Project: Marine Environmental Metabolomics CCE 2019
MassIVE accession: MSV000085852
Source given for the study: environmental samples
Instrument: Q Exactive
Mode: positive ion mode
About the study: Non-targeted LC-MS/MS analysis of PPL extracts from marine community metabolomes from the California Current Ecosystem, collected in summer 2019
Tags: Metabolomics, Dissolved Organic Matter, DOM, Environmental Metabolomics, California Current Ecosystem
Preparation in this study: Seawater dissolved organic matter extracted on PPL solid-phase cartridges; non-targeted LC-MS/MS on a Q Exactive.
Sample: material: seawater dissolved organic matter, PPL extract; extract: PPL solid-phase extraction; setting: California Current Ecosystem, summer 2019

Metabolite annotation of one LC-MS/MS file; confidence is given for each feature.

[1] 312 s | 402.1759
strong (>30%): 261.112 [C15H17O4+] 289.107 [C16H17O5+] 303.123 [C17H19O5+] 307.118 [C16H19O6+] 321.133 [C17H21O6+] 335.112 [C17H19O7+] 339.144 [C17H23O7+] 349.128 [C18H21O7+] 367.139 [C18H23O8+] 385.147
Interpretation: C18H28NO9+; most likely C18H24O9 as [M+NH4]+. No structure assigned. Confidence 0.94.

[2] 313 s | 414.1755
strong (>30%): 301.107 [C17H17O5+] 315.123 [C18H19O5+] 319.118 [C17H19O6+] 333.133 [C18H21O6+] 351.144 [C18H23O7+] 361.128 [C19H21O7+] 361.165 379.138 [C19H23O8+] 379.177 397.147
Interpretation: C19H28NO9+; most likely C19H24O9 as [M+NH4]+. No structure assigned. Confidence 0.96.

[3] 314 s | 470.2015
strong (>30%): 329.139 [C19H21O5+] 357.133 [C20H21O6+] 371.149 [C21H23O6+] 375.145 [C20H23O7+] 389.160 [C21H25O7+] 399.138 407.176 417.153 435.167 [C22H27O9+] 453.182
Interpretation: C22H32NO10+; most likely C22H28O10 as [M+NH4]+. No structure assigned. Confidence 0.93.

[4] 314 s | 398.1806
strong (>30%): 303.123 [C17H19O5+] 317.138 [C18H21O5+] 335.149 [C18H23O6+] 345.133 [C19H21O6+] 363.144 [C19H23O7+] 381.154 [C19H25O8+]
medium (5-30%): 271.133 [C17H19O3+] 289.144 [C17H21O4+] 299.128 [C18H19O4+] 345.171
Interpretation: C19H28NO8+; most likely C19H24O8 as [M+NH4]+. No structure assigned. Confidence 0.98.

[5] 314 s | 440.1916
strong (>30%): 299.128 [C18H19O4+] 327.123 [C19H19O5+] 341.139 [C20H21O5+] 345.134 [C19H21O6+] 359.149 [C20H23O6+] 363.144 [C19H23O7+] 377.162 [C20H25O7+] 387.144 [C21H23O7+] 405.155 [C21H25O8+] 423.168
Interpretation: C21H30NO9+; most likely C21H26O9 as [M+NH4]+. No structure assigned. Confidence 0.96.

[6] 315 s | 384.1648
strong (>30%): 285.148 303.122 [C17H19O5+] 303.159 321.133 [C17H21O6+] 331.117 [C18H19O6+] 331.154 349.128 [C18H21O7+] 349.165 367.138 [C18H23O8+] 367.176
Interpretation: C18H26NO8+; most likely C18H22O8 as [M+NH4]+. No structure assigned. Confidence 0.98.

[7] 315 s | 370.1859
strong (>30%): 93.070 [C7H9+] 204.123 [C9H18NO4+] 289.144 [C17H21O4+] 307.118 [C16H19O6+] 307.155 [C17H23O5+] 317.139 [C18H21O5+] 335.112 335.149 [C18H23O6+] 353.122 353.160 [C18H25O7+]
Interpretation: Composition C18H28NO7+; not identified further. Confidence 1.00.

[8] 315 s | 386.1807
strong (>30%): 203.107 [C13H15O2+] 245.117 [C15H17O3+] 273.113 [C16H17O4+] 287.129 [C17H19O4+] 291.124 [C16H19O5+] 305.139 [C17H21O5+] 323.150 [C17H23O6+] 333.134 [C18H21O6+] 351.145 [C18H23O7+] 369.156 [C18H25O8+]
Interpretation: Composition C18H28NO8+; not identified further. Confidence 1.00.

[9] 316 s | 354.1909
strong (>30%): 95.086 [C7H11+] 308.185 [C17H26NO4+] 319.155 [C18H23O5+] 337.166 [C18H25O6+] 354.192 [precursor]
medium (5-30%): 88.040 [C3H6NO2+] 291.160 [C17H23O4+] 301.144 [C18H21O4+] 319.118 337.129
Interpretation: Composition C18H28NO6+; not identified further. Confidence 1.00.

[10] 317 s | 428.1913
strong (>30%): 287.128 [C17H19O4+] 301.144 [C18H21O4+] 315.123 [C18H19O5+] 329.138 [C19H21O5+] 333.133 [C18H21O6+] 347.149 [C19H23O6+] 365.160 [C19H25O7+] 375.144 [C20H23O7+] 393.155 [C20H25O8+] 411.168
Interpretation: C20H30NO9+; most likely C20H26O9 as [M+NH4]+. No structure assigned. Confidence 0.98.

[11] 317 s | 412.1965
strong (>30%): 313.144 [C19H21O4+] 317.139 [C18H21O5+] 331.155 [C19H23O5+] 349.128 [C18H21O7+] 349.166 [C19H25O6+] 359.149 [C20H23O6+] 377.122 377.160 [C20H25O7+] 395.171 [C20H27O8+]
medium (5-30%): 395.132
Interpretation: C20H30NO8+; most likely C20H26O8 as [M+NH4]+. No structure assigned. Confidence 0.97.

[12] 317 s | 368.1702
strong (>30%): 287.128 [C17H19O4+] 305.139 [C17H21O5+] 315.123 [C18H19O5+] 333.134 [C18H21O6+] 333.170 351.144 [C18H23O7+] 368.170 [precursor]
medium (5-30%): 259.133 [C16H19O3+] 350.164 351.182
Interpretation: C18H26NO7+; most likely C18H22O7 as [M+NH4]+. No structure assigned. Confidence 0.97.

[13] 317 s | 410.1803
strong (>30%): 301.144 [C18H21O4+] 329.138 [C19H21O5+] 347.149 [C19H23O6+] 357.133 [C20H21O6+] 375.144 [C20H23O7+] 393.154 [C20H25O8+] 410.178 [precursor]
medium (5-30%): 311.128 [C19H19O4+] 315.123 [C18H19O5+] 375.182
Interpretation: C20H28NO8+; most likely C20H24O8 as [M+NH4]+. No structure assigned. Confidence 0.96.

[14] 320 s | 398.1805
strong (>30%): 317.139 [C18H21O5+] 335.149 [C18H23O6+] 345.133 [C19H21O6+] 363.144 [C19H23O7+] 381.154 [C19H25O8+]
medium (5-30%): 271.133 [C17H19O3+] 289.144 [C17H21O4+] 299.128 [C18H19O4+] 303.123 [C17H19O5+] 345.170
Interpretation: C19H28NO8+; most likely C19H24O8 as [M+NH4]+. No structure assigned. Confidence 0.98.

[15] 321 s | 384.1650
strong (>30%): 289.108 [C16H17O5+] 303.123 [C17H19O5+] 303.160 321.134 [C17H21O6+] 331.118 [C18H19O6+] 331.155 349.128 [C18H21O7+] 349.166 367.139 [C18H23O8+] 367.177
Interpretation: C18H26NO8+; most likely C18H22O8 as [M+NH4]+. No structure assigned. Confidence 0.98.

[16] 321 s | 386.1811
strong (>30%): 245.117 [C15H17O3+] 287.129 [C17H19O4+] 291.124 [C16H19O5+] 305.140 323.151 333.135 [C18H21O6+] 351.146 [C18H23O7+] 369.155 [C18H25O8+]
medium (5-30%): 259.134 [C16H19O3+] 337.130
Interpretation: Composition C18H28NO8+; not identified further. Confidence 1.00.

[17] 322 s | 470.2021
strong (>30%): 329.139 [C19H21O5+] 343.154 [C20H23O5+] 357.134 [C20H21O6+] 371.149 [C21H23O6+] 375.145 [C20H23O7+] 389.161 [C21H25O7+] 407.174 417.151 435.165 [C22H27O9+] 453.180
Interpretation: Composition C22H32NO10+; not identified further. Confidence 0.99.

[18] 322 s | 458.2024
strong (>30%): 299.128 [C18H19O4+] 317.139 [C18H21O5+] 345.134 [C19H21O6+] 359.149 [C20H23O6+] 363.145 [C19H23O7+] 377.160 [C20H25O7+] 391.140 [C20H23O8+] 395.175 405.153 423.167 [C21H27O9+]
Interpretation: C21H32NO10+; most likely C21H28O10 as [M+NH4]+. No structure assigned. Confidence 0.95.

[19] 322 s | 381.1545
strong (>30%): 105.070 [C8H9+] 109.101 [C8H13+] 119.086 [C9H11+] 229.159 [C16H21O+] 246.185 257.117 [C16H17O3+] 303.124 [C17H19O5+] 317.139 [C18H21O5+] 363.145 [C19H23O7+] 381.151 [precursor]
Interpretation: Composition C19H25O8+; not identified further. Confidence 0.96.

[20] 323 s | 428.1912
strong (>30%): 287.128 [C17H19O4+] 315.123 [C18H19O5+] 329.138 [C19H21O5+] 333.133 [C18H21O6+] 347.149 [C19H23O6+] 365.160 [C19H25O7+] 375.144 [C20H23O7+] 379.140 [C19H23O8+] 393.155 [C20H25O8+] 411.167 [C20H27O9+]
Interpretation: C20H30NO9+; most likely C20H26O9 as [M+NH4]+. No structure assigned. Confidence 0.99.

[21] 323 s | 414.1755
strong (>30%): 315.159 319.118 [C17H19O6+] 333.133 [C18H21O6+] 333.170 351.144 [C18H23O7+] 361.127 [C19H21O7+] 361.165 379.138 [C19H23O8+] 379.176 397.145
Interpretation: C19H28NO9+; most likely C19H24O9 as [M+NH4]+. No structure assigned. Confidence 0.97.

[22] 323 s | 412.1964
strong (>30%): 313.144 [C19H21O4+] 331.154 [C19H23O5+] 349.165 [C19H25O6+] 359.149 [C20H23O6+] 377.121 377.160 [C20H25O7+] 395.171 [C20H27O8+]
medium (5-30%): 186.058 317.139 [C18H21O5+] 349.128 [C18H21O7+]
Interpretation: C20H30NO8+; most likely C20H26O8 as [M+NH4]+. No structure assigned. Confidence 0.96.

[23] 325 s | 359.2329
strong (>30%): 205.134 [C12H17N2O+] 359.233 [precursor]
medium (5-30%): 107.086 [C8H11+] 122.097 [C8H12N+] 133.101 135.080 [C9H11O+] 149.096 [C10H13O+] 161.096 [C11H13O+] 164.107 [C10H14NO+] 176.107 [C11H14NO+]
Interpretation: C21H31N2O3+; most likely C21H30N2O3 as [M+H]+. No structure assigned. Confidence 0.82.

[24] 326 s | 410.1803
strong (>30%): 329.138 [C19H21O5+] 347.148 [C19H23O6+] 357.133 [C20H21O6+] 375.144 [C20H23O7+] 393.153 410.178 [precursor]
medium (5-30%): 283.133 [C18H19O3+] 301.143 [C18H21O4+] 311.128 [C19H19O4+] 375.182
Interpretation: C20H28NO8+; most likely C20H24O8 as [M+NH4]+. No structure assigned. Confidence 0.97.

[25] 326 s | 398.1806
strong (>30%): 303.123 [C17H19O5+] 317.138 [C18H21O5+] 335.149 [C18H23O6+] 345.133 [C19H21O6+] 363.144 [C19H23O7+] 381.154 [C19H25O8+]
medium (5-30%): 271.133 [C17H19O3+] 289.143 [C17H21O4+] 299.128 [C18H19O4+] 363.181
Interpretation: C19H28NO8+; most likely C19H24O8 as [M+NH4]+. No structure assigned. Confidence 0.98.

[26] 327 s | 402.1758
strong (>30%): 261.113 [C15H17O4+] 289.108 [C16H17O5+] 307.118 [C16H19O6+] 321.133 [C17H21O6+] 335.112 [C17H19O7+] 339.144 [C17H23O7+] 349.128 [C18H21O7+] 349.165 367.139 [C18H23O8+] 385.146
Interpretation: C18H28NO9+; most likely C18H24O9 as [M+NH4]+. No structure assigned. Confidence 0.98.

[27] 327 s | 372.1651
strong (>30%): 203.107 [C13H15O2+] 277.107 [C15H17O5+] 291.123 [C16H19O5+] 309.133 [C16H21O6+] 319.118 [C17H19O6+] 319.155 323.113 [C16H19O7+] 337.128 [C17H21O7+] 337.165 355.139 [C17H23O8+]
Interpretation: C17H26NO8+; most likely C17H22O8 as [M+NH4]+. No structure assigned. Confidence 0.97.

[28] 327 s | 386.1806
strong (>30%): 245.117 [C15H17O3+] 259.134 [C16H19O3+] 287.129 [C17H19O4+] 291.124 [C16H19O5+] 305.140 [C17H21O5+] 323.151 [C17H23O6+] 333.135 [C18H21O6+] 351.145 [C18H23O7+] 369.154 [C18H25O8+]
medium (5-30%): 337.130 [C17H21O7+]
Interpretation: C18H28NO8+; most likely C18H24O8 as [M+NH4]+. No structure assigned. Confidence 0.97.

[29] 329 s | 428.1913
strong (>30%): 287.128 [C17H19O4+] 315.123 [C18H19O5+] 329.139 [C19H21O5+] 333.133 [C18H21O6+] 347.149 [C19H23O6+] 365.159 [C19H25O7+] 375.143 [C20H23O7+] 393.154 [C20H25O8+] 411.166 [C20H27O9+]
medium (5-30%): 379.139 [C19H23O8+]
Interpretation: C20H30NO9+; most likely C20H26O9 as [M+NH4]+. No structure assigned. Confidence 0.98.

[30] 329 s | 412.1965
strong (>30%): 299.128 [C18H19O4+] 313.144 [C19H21O4+] 317.139 [C18H21O5+] 331.154 [C19H23O5+] 349.165 [C19H25O6+] 359.149 [C20H23O6+] 377.121 377.160 [C20H25O7+] 395.171 [C20H27O8+]
medium (5-30%): 285.148 [C18H21O3+]
Interpretation: C20H30NO8+; most likely C20H26O8 as [M+NH4]+. No structure assigned. Confidence 0.97.

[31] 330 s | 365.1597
strong (>30%): 157.101 241.122 [C16H17O2+] 255.138 [C17H19O2+] 259.133 [C16H19O3+] 287.129 [C17H19O4+] 301.144 [C18H21O4+] 319.155 [C18H23O5+] 329.138 [C19H21O5+] 347.150 [C19H23O6+] 365.161 [precursor]
Interpretation: Composition C19H25O7+; not identified further. Confidence 1.00.

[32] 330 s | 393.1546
strong (>30%): 241.122 [C16H17O2+] 269.118 [C17H17O3+] 283.133 [C18H19O3+] 287.128 [C17H19O4+] 301.144 [C18H21O4+] 329.139 [C19H21O5+] 347.150 [C19H23O6+] 357.133 [C20H21O6+] 375.146 [C20H23O7+] 393.155 [precursor]
Interpretation: Composition C20H25O8+; not identified further. Confidence 1.00.

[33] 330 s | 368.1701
strong (>30%): 287.128 [C17H19O4+] 305.139 [C17H21O5+] 315.123 [C18H19O5+] 333.133 [C18H21O6+] 333.170 351.144 [C18H23O7+] 368.171 [precursor]
medium (5-30%): 273.113 [C16H17O4+] 315.159 350.163
Interpretation: Composition C18H26NO7+; not identified further. Confidence 1.00.

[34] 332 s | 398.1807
strong (>30%): 317.139 [C18H21O5+] 335.149 [C18H23O6+] 345.133 [C19H21O6+] 363.144 [C19H23O7+] 381.154
medium (5-30%): 271.133 [C17H19O3+] 299.128 [C18H19O4+] 303.123 [C17H19O5+] 345.170 363.182
Interpretation: C19H28NO8+; most likely C19H24O8 as [M+NH4]+. No structure assigned. Confidence 0.98.

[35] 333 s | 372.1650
strong (>30%): 277.107 [C15H17O5+] 291.123 [C16H19O5+] 291.159 309.133 [C16H21O6+] 319.118 [C17H19O6+] 319.154 323.113 [C16H19O7+] 337.128 [C17H21O7+] 337.165 355.138 [C17H23O8+]
Interpretation: C17H26NO8+; most likely C17H22O8 as [M+NH4]+. No structure assigned. Confidence 0.94.

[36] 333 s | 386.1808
strong (>30%): 291.123 [C16H19O5+] 305.139 [C17H21O5+] 323.149 [C17H23O6+] 333.133 [C18H21O6+] 351.144 [C18H23O7+] 369.155 [C18H25O8+]
medium (5-30%): 245.117 [C15H17O3+] 273.112 [C16H17O4+] 287.128 [C17H19O4+] 337.127 [C17H21O7+]
Interpretation: C18H28NO8+; most likely C18H24O8 as [M+NH4]+. No structure assigned. Confidence 0.97.

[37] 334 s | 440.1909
strong (>30%): 299.128 [C18H19O4+] 313.143 [C19H21O4+] 341.138 [C20H21O5+] 345.134 [C19H21O6+] 359.148 [C20H23O6+] 377.160 [C20H25O7+] 387.143 [C21H23O7+] 405.154 [C21H25O8+] 423.165 [C21H27O9+]
medium (5-30%): 405.193
Interpretation: Composition C21H30NO9+; not identified further. Confidence 1.00.

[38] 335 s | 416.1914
strong (>30%): 137.060 [C8H9O2+] 155.070 [C8H11O3+] 195.065 [C10H11O4+] 245.102 [C11H17O6+]
medium (5-30%): 81.070 [C6H9+] 111.044 [C6H7O2+] 149.060 [C9H9O2+] 167.070 [C9H11O3+] 213.075 [C10H13O5+] 227.091 [C11H15O5+]
Interpretation: C19H30NO9+; most likely C19H26O9 as [M+NH4]+. No structure assigned. Confidence 0.99.
